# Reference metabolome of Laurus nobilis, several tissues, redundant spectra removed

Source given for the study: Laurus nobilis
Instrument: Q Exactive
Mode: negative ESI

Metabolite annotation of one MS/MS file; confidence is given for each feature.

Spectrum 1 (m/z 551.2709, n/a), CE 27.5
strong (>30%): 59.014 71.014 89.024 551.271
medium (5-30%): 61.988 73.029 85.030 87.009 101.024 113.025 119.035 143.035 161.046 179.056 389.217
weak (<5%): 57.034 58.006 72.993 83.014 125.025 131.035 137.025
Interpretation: Composition C25H43O13-; not identified further. Confidence 1.00.
Peak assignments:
m/z 57.034 C3H5O-
m/z 59.014 C2H3O2-
m/z 71.014 C3H3O2-
m/z 72.993 C2HO3-
m/z 73.029 C3H5O2-
m/z 83.014 C4H3O2-
m/z 85.030 C4H5O2-
m/z 87.009 C3H3O3-
m/z 89.024 C3H5O3-
m/z 101.024 C4H5O3-
m/z 113.025 C5H5O3-
m/z 119.035 C4H7O4-
m/z 125.025 C6H5O3-
m/z 131.035 C5H7O4-
m/z 137.025 C7H5O3-
m/z 143.035 C6H7O4-
m/z 161.046 C6H9O5-
m/z 179.056 C6H11O6-
m/z 551.271 C25H43O13- (precursor)

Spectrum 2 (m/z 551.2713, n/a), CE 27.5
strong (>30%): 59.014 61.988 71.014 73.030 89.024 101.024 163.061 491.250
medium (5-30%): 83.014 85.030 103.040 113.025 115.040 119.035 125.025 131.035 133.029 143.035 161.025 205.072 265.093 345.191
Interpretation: Composition C25H43O13-; not identified further. Confidence 1.00.
Peak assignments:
m/z 59.014 C2H3O2-
m/z 71.014 C3H3O2-
m/z 73.030 C3H5O2-
m/z 83.014 C4H3O2-
m/z 85.030 C4H5O2-
m/z 89.024 C3H5O3-
m/z 101.024 C4H5O3-
m/z 103.040 C4H7O3-
m/z 113.025 C5H5O3-
m/z 115.040 C5H7O3-
m/z 119.035 C4H7O4-
m/z 125.025 C6H5O3-
m/z 131.035 C5H7O4-
m/z 133.029 C8H5O2-
m/z 143.035 C6H7O4-
m/z 161.025 C9H5O3-
m/z 163.061 C6H11O5-
m/z 205.072 C8H13O6-
m/z 265.093 C10H17O8-
m/z 491.250 C23H39O11- (loss of C2H4O2)

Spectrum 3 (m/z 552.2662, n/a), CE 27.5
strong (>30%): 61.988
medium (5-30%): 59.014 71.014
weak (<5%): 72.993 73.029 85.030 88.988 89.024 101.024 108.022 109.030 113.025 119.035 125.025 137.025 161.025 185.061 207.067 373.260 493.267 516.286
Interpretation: Formula only (level 4): ion C24H42NO13-; adduct uncertain.
Peak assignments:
m/z 59.014 C2H3O2-
m/z 71.014 C3H3O2-

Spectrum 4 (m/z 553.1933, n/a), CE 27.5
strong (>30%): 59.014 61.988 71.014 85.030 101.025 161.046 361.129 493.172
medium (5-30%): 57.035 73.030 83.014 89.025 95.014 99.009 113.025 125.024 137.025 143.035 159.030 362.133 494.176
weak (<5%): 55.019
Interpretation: The ion is best explained as C26H33O13-.
Peak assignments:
m/z 55.019 C3H3O-
m/z 57.035 C3H5O-
m/z 59.014 C2H3O2-
m/z 71.014 C3H3O2-
m/z 73.030 C3H5O2-
m/z 83.014 C4H3O2-
m/z 85.030 C4H5O2-
m/z 89.025 C3H5O3-
m/z 95.014 C5H3O2-
m/z 99.009 C4H3O3-
m/z 101.025 C4H5O3-
m/z 113.025 C5H5O3-
m/z 125.024 C6H5O3-
m/z 137.025 C7H5O3-
m/z 143.035 C6H7O4-
m/z 159.030 C6H7O5-
m/z 161.046 C6H9O5-
m/z 361.129 C19H21O7-
m/z 493.172 C24H29O11- (loss of C2H4O2)

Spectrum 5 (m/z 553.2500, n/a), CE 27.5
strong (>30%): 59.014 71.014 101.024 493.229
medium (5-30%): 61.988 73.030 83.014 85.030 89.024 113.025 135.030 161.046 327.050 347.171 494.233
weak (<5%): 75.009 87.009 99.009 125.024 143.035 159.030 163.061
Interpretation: Composition C24H41O14-; not identified further. Confidence 1.00.
Peak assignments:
m/z 59.014 C2H3O2-
m/z 71.014 C3H3O2-
m/z 73.030 C3H5O2-
m/z 83.014 C4H3O2-
m/z 85.030 C4H5O2-
m/z 89.024 C3H5O3-
m/z 99.009 C4H3O3-
m/z 101.024 C4H5O3-
m/z 113.025 C5H5O3-
m/z 135.030 C4H7O5-
m/z 161.046 C6H9O5-
m/z 493.229 C22H37O12- (loss of C2H4O2)

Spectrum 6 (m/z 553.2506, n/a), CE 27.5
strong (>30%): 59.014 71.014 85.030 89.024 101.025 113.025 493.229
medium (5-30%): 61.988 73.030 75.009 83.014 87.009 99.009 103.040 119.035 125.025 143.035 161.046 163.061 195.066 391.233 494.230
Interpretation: Composition C24H41O14-; not identified further. Confidence 1.00.
Peak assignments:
m/z 59.014 C2H3O2-
m/z 71.014 C3H3O2-
m/z 73.030 C3H5O2-
m/z 75.009 C2H3O3-
m/z 83.014 C4H3O2-
m/z 85.030 C4H5O2-
m/z 87.009 C3H3O3-
m/z 89.024 C3H5O3-
m/z 99.009 C4H3O3-
m/z 101.025 C4H5O3-
m/z 103.040 C4H7O3-
m/z 113.025 C5H5O3-
m/z 119.035 C4H7O4-
m/z 125.025 C6H5O3-
m/z 143.035 C6H7O4-
m/z 161.046 C6H9O5-
m/z 163.061 C6H11O5-
m/z 195.066 C10H11O4-
m/z 493.229 C22H37O12- (loss of C2H4O2)

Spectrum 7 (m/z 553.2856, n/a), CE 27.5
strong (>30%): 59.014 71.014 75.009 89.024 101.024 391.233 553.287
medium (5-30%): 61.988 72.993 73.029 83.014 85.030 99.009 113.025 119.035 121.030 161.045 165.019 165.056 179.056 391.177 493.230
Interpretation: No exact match. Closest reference: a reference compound, CCCCCCCCCCCCOC1OC(CO)C(OC2OC(CO)C(O)C(O)C2O)C(O)C1O ([M-H]- 509.2967), shifted by +43.9898 (+CO2). That gives C25H46O13 ([M-H]-). The formula is firmer than the structure.
Peak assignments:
m/z 59.014 C2H3O2-
m/z 71.014 C3H3O2-
m/z 73.029 C3H5O2-
m/z 83.014 C4H3O2-
m/z 85.030 C4H5O2-
m/z 89.024 C3H5O3-
m/z 99.009 C4H3O3-
m/z 101.024 C4H5O3-
m/z 113.025 C5H5O3-
m/z 119.035 C4H7O4-
m/z 161.045 C6H9O5-
m/z 179.056 C6H11O6-
m/z 553.287 C25H45O13- (precursor)

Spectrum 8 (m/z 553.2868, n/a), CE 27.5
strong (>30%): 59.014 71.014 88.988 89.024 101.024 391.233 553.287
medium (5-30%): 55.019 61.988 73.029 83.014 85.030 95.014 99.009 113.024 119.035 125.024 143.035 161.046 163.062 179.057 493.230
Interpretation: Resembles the [M-H]- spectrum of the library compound (CCCCCCCCCCCCOC1OC(CO)C(OC2OC(CO)C(O)C(O)C2O)C(O)C1O, m/z 509.2967); the precursor differs by +CO2. Formula C25H46O13, [M-H]-. The link is tentative.
Peak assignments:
m/z 55.019 C3H3O-
m/z 59.014 C2H3O2-
m/z 71.014 C3H3O2-
m/z 73.029 C3H5O2-
m/z 83.014 C4H3O2-
m/z 85.030 C4H5O2-
m/z 88.988 C2HO4-
m/z 89.024 C3H5O3-
m/z 95.014 C5H3O2-
m/z 99.009 C4H3O3-
m/z 101.024 C4H5O3-
m/z 113.024 C5H5O3-
m/z 119.035 C4H7O4-
m/z 143.035 C6H7O4-
m/z 161.046 C6H9O5-
m/z 179.057 C6H11O6-
m/z 553.287 C25H45O13- (precursor)

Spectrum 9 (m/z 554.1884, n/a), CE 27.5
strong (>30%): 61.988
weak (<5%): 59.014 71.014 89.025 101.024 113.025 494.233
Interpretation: Precursor ion composition C25H32NO13-; no structure assigned.
Peak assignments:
m/z 59.014 C2H3O2-

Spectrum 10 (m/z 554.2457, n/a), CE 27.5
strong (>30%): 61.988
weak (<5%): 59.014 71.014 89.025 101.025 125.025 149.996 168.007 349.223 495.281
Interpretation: Formula only (level 4): ion C23H40NO14-; adduct uncertain.

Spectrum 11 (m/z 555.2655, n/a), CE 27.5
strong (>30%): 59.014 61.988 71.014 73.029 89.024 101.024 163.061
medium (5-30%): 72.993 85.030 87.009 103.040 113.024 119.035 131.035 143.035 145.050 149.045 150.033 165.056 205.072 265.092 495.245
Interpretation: Composition C24H43O14-; not identified further. Confidence 0.99.
Peak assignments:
m/z 59.014 C2H3O2-
m/z 71.014 C3H3O2-
m/z 72.993 C2HO3-
m/z 73.029 C3H5O2-
m/z 85.030 C4H5O2-
m/z 87.009 C3H3O3-
m/z 89.024 C3H5O3-
m/z 101.024 C4H5O3-
m/z 103.040 C4H7O3-
m/z 113.024 C5H5O3-
m/z 119.035 C4H7O4-
m/z 131.035 C5H7O4-
m/z 143.035 C6H7O4-
m/z 145.050 C6H9O4-
m/z 149.045 C5H9O5-
m/z 150.033 C8H6O3-•
m/z 163.061 C6H11O5-
m/z 165.056 C9H9O3-
m/z 205.072 C8H13O6-
m/z 495.245 C22H39O12- (loss of C2H4O2)

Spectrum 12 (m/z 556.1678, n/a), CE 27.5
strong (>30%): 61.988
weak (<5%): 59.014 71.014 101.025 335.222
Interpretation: Formula only (level 4): ion C24H30NO14-; adduct uncertain.

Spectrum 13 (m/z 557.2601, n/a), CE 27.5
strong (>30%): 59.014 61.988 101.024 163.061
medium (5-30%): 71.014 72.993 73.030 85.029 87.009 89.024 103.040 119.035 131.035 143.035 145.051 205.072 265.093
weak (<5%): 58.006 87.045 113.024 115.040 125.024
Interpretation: Composition C27H41O12-; not identified further. Confidence 0.98.
Peak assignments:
m/z 59.014 C2H3O2-
m/z 71.014 C3H3O2-
m/z 72.993 C2HO3-
m/z 73.030 C3H5O2-
m/z 85.029 C4H5O2-
m/z 87.009 C3H3O3-
m/z 89.024 C3H5O3-
m/z 101.024 C4H5O3-
m/z 103.040 C4H7O3-
m/z 113.024 C5H5O3-
m/z 115.040 C5H7O3-
m/z 119.035 C4H7O4-
m/z 125.024 C6H5O3-
m/z 131.035 C5H7O4-
m/z 143.035 C6H7O4-
m/z 145.051 C6H9O4-
m/z 163.061 C6H11O5-
m/z 205.072 C8H13O6-
m/z 265.093 C10H17O8-

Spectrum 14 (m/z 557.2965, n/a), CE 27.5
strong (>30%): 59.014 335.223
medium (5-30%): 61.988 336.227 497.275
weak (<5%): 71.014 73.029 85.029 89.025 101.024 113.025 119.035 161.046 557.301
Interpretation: Composition C28H45O11-; not identified further. Likely class: Prenol lipids. Confidence 0.96.
Peak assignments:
m/z 59.014 C2H3O2-
m/z 71.014 C3H3O2-
m/z 335.223 C20H31O4-
m/z 557.301 C28H45O11- (precursor)

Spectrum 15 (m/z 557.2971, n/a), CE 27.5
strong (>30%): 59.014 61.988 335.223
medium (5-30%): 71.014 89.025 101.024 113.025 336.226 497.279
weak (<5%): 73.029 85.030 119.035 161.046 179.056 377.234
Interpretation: Composition C28H45O11-; not identified further. Likely class: Prenol lipids. Confidence 0.96.
Peak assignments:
m/z 59.014 C2H3O2-
m/z 71.014 C3H3O2-
m/z 89.025 C3H5O3-
m/z 101.024 C4H5O3-
m/z 113.025 C5H5O3-
m/z 161.046 C6H9O5-
m/z 335.223 C20H31O4-

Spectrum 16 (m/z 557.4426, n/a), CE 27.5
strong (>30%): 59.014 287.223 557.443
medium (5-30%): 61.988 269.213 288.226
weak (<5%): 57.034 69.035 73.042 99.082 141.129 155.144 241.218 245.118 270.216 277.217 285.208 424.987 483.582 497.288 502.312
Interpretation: Tentative composition C32H61O7-. Confidence 0.87.
Peak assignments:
m/z 59.014 C2H3O2-
m/z 269.213 C16H29O3-
m/z 287.223 C16H31O4-
m/z 557.443 C32H61O7- (precursor)

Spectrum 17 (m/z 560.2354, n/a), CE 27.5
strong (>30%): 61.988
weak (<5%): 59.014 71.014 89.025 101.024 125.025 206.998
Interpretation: Precursor ion composition C25H38NO13-; no structure assigned.

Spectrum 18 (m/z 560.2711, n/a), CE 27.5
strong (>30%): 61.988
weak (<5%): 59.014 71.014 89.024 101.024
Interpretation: Precursor ion composition C26H42NO12-; no structure assigned.

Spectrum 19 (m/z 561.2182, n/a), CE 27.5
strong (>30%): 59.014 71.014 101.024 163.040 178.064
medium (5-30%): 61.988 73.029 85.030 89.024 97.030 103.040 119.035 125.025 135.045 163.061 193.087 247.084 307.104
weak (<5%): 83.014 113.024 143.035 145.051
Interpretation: Composition C25H37O14-; not identified further. Confidence 0.98.
Peak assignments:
m/z 59.014 C2H3O2-
m/z 71.014 C3H3O2-
m/z 73.029 C3H5O2-
m/z 83.014 C4H3O2-
m/z 85.030 C4H5O2-
m/z 89.024 C3H5O3-
m/z 97.030 C5H5O2-
m/z 101.024 C4H5O3-
m/z 103.040 C4H7O3-
m/z 113.024 C5H5O3-
m/z 119.035 C4H7O4-
m/z 125.025 C6H5O3-
m/z 135.045 C8H7O2-
m/z 145.051 C6H9O4-
m/z 163.040 C9H7O3-
m/z 163.061 C6H11O5-
m/z 178.064 C10H10O3-•
m/z 193.087 C11H13O3-
m/z 247.084 C10H15O7-
m/z 307.104 C12H19O9-

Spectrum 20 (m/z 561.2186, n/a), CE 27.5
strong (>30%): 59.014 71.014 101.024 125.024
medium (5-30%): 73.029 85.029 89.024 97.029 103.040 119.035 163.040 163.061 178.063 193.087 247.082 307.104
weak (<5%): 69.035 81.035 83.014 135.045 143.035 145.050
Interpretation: Composition C25H37O14-; not identified further. Confidence 0.98.
Peak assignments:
m/z 59.014 C2H3O2-
m/z 71.014 C3H3O2-
m/z 73.029 C3H5O2-
m/z 83.014 C4H3O2-
m/z 85.029 C4H5O2-
m/z 89.024 C3H5O3-
m/z 97.029 C5H5O2-
m/z 101.024 C4H5O3-
m/z 103.040 C4H7O3-
m/z 119.035 C4H7O4-
m/z 125.024 C6H5O3-
m/z 163.040 C9H7O3-
m/z 163.061 C6H11O5-
m/z 178.063 C10H10O3-•
m/z 193.087 C11H13O3-
m/z 247.082 C10H15O7-
m/z 307.104 C12H19O9-
Ranked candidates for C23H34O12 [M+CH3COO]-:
C=CCc1cc(OC)c(OC2OC(COC3OC(C)C(O)C(O)C3O)C(O)C(O)C2O)c(OC)c1: 22%
other: 78%

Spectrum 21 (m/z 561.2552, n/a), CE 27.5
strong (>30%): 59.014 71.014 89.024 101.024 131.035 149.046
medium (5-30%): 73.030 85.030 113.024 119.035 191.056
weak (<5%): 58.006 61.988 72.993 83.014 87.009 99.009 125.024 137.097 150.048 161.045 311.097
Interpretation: Composition C26H41O13-; not identified further. Confidence 0.99.
Peak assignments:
m/z 59.014 C2H3O2-
m/z 71.014 C3H3O2-
m/z 73.030 C3H5O2-
m/z 85.030 C4H5O2-
m/z 89.024 C3H5O3-
m/z 101.024 C4H5O3-
m/z 113.024 C5H5O3-
m/z 119.035 C4H7O4-
m/z 131.035 C5H7O4-
m/z 149.046 C5H9O5-
m/z 191.056 C7H11O6-

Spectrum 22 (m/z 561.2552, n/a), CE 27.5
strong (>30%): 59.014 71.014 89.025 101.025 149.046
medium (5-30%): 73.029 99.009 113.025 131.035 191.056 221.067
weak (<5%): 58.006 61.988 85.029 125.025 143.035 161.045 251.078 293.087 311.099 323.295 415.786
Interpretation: Composition C26H41O13-; not identified further. Confidence 0.99.
Peak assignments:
m/z 59.014 C2H3O2-
m/z 71.014 C3H3O2-
m/z 73.029 C3H5O2-
m/z 85.029 C4H5O2-
m/z 89.025 C3H5O3-
m/z 99.009 C4H3O3-
m/z 101.025 C4H5O3-
m/z 113.025 C5H5O3-
m/z 125.025 C6H5O3-
m/z 131.035 C5H7O4-
m/z 149.046 C5H9O5-
m/z 161.045 C6H9O5-
m/z 191.056 C7H11O6-
m/z 221.067 C8H13O7-
m/z 251.078 C9H15O8-

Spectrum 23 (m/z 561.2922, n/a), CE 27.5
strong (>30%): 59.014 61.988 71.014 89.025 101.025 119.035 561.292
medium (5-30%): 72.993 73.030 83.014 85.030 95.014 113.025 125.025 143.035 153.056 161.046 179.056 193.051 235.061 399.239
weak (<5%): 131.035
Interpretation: Composition C27H45O12-; not identified further. Confidence 0.97.
Peak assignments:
m/z 59.014 C2H3O2-
m/z 71.014 C3H3O2-
m/z 72.993 C2HO3-
m/z 73.030 C3H5O2-
m/z 83.014 C4H3O2-
m/z 85.030 C4H5O2-
m/z 89.025 C3H5O3-
m/z 95.014 C5H3O2-
m/z 101.025 C4H5O3-
m/z 113.025 C5H5O3-
m/z 119.035 C4H7O4-
m/z 125.025 C6H5O3-
m/z 131.035 C5H7O4-
m/z 143.035 C6H7O4-
m/z 153.056 C8H9O3-
m/z 161.046 C6H9O5-
m/z 179.056 C6H11O6-
m/z 193.051 C10H9O4-
m/z 235.061 C12H11O5-
m/z 399.239 C21H35O7-
m/z 561.292 C27H45O12- (precursor)

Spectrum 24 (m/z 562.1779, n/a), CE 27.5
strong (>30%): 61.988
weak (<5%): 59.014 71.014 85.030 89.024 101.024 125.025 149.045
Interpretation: Precursor ion composition C23H32NO15-; no structure assigned.

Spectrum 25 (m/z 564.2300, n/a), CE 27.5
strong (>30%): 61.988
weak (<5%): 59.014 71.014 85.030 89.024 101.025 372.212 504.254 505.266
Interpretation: No confident match or formula.
